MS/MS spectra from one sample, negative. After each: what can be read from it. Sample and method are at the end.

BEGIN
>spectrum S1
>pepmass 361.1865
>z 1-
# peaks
1) Mz 59.014 Int 100 C2H3O2-
2) Mz 73.029 Int 40 C3H5O2-
3) Mz 85.029 Int 28 C4H5O2-
4) Mz 99.046 Int 23 C5H7O2-
END
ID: Ion formula C17H29O8-; adduct and structure open. Confidence 0.98. Observed at 823 s. CE 30.

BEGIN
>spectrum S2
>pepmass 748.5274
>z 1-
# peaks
1) Mz 78.959 Int 2
2) Mz 140.012 Int 4 C2H7NO4P-
3) Mz 196.038 Int 3
4) Mz 203.181 Int 4 C15H23-
5) Mz 257.227 Int 21 C19H29-
6) Mz 301.217 Int 100 C20H29O2-
7) Mz 302.221 Int 5
8) Mz 446.304 Int 9 C23H45NO5P-
9) Mz 464.315 Int 25 C23H47NO6P-
10) Mz 748.526 Int 9 precursor
END
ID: Ion formula C43H75NO7P-; adduct and structure open. Likely class: Glycerophospholipids. Confidence 1.00. Observed at 823 s. CE 30.

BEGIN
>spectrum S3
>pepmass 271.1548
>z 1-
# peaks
1) Mz 59.014 Int 84 C2H3O2-
2) Mz 73.029 Int 65 C3H5O2-
3) Mz 87.009 Int 76 C3H3O3-
4) Mz 213.150 Int 81 C12H21O3- (C2H2O2 lost)
5) Mz 227.130 Int 58
6) Mz 271.156 Int 100 precursor
END
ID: Ion formula C14H23O5-; adduct and structure open. Confidence 0.99. Observed at 823 s. CE 30.

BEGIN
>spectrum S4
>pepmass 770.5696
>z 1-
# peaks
1) Mz 168.043 Int 3
2) Mz 224.069 Int 2
3) Mz 267.233 Int 11 C17H31O2-
4) Mz 281.249 Int 100 C18H33O2-
5) Mz 282.252 Int 5
6) Mz 295.264 Int 10 C19H35O2-
7) Mz 506.327 Int 3
8) Mz 770.568 Int 7 precursor
END
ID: Ion C43H81NO8P-, likely [M-H]- of C43H82NO8P; structure open. Confidence 0.99. Observed at 824 s. CE 30.

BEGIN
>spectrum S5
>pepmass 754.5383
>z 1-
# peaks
1) Mz 140.012 Int 11 C2H7NO4P-
2) Mz 160.027 Int 3
3) Mz 196.038 Int 6 C5H11NO5P-
4) Mz 267.234 Int 13
5) Mz 269.249 Int 29 C17H33O2-
6) Mz 277.219 Int 9
7) Mz 279.233 Int 100 C18H31O2-
8) Mz 280.237 Int 7
9) Mz 281.249 Int 4 C18H33O2-
10) Mz 293.249 Int 6 C19H33O2-
11) Mz 295.264 Int 79 C19H35O2-
12) Mz 296.268 Int 4
13) Mz 305.249 Int 91 C20H33O2-
14) Mz 306.252 Int 5
15) Mz 307.264 Int 17 C20H35O2-
16) Mz 388.671 Int 3
17) Mz 466.296 Int 5
18) Mz 492.310 Int 4
19) Mz 754.538 Int 24 precursor
END
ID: Lipid: PE 37:3 (C42H78NO8P, [M-H]-). Observed at 824 s. CE 30.

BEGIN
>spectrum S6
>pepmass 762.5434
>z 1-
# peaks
1) Mz 85.874 Int 2
2) Mz 203.182 Int 3
3) Mz 210.054 Int 3
4) Mz 211.069 Int 3
5) Mz 257.227 Int 24 C19H29-
6) Mz 301.217 Int 100 C20H29O2-
7) Mz 302.223 Int 4
8) Mz 326.912 Int 2
9) Mz 460.323 Int 7
10) Mz 478.331 Int 24 C24H49NO6P-
11) Mz 762.545 Int 13 precursor
END
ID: Ion C44H77NO7P-, likely [M-H]- of C44H78NO7P; structure open. Confidence 0.99. Observed at 824 s. CE 30.

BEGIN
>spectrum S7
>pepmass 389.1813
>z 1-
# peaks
1) Mz 59.014 Int 100 C2H3O2-
2) Mz 87.009 Int 10 C3H3O3-
3) Mz 97.066 Int 7 C6H9O-
4) Mz 184.231 Int 6
END
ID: Ion formula C18H29O9-; adduct and structure open. Confidence 0.98. Observed at 824 s. CE 30.

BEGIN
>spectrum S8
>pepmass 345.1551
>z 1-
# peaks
1) Mz 57.035 Int 24 C3H5O-
2) Mz 59.014 Int 100 C2H3O2-
3) Mz 87.009 Int 26 C3H3O3-
4) Mz 99.045 Int 21 C5H7O2-
5) Mz 113.061 Int 23 C6H9O2-
6) Mz 170.211 Int 15
END
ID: Ion formula C16H25O8-; adduct and structure open. Confidence 0.97. Observed at 824 s. CE 30.

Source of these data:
Species: Caenorhabditis elegans
Mass spectrometer: Thermo Orbitrap ID-X Tribrid
This injection: method: negative mode lipidomics, C18; medium: NGM plates with OP50, 51 mM NaCl; material: whole worms (day 1 adults); genotype: wild type; time: day 1 adult; sample source: C.Elegans tissue
Title: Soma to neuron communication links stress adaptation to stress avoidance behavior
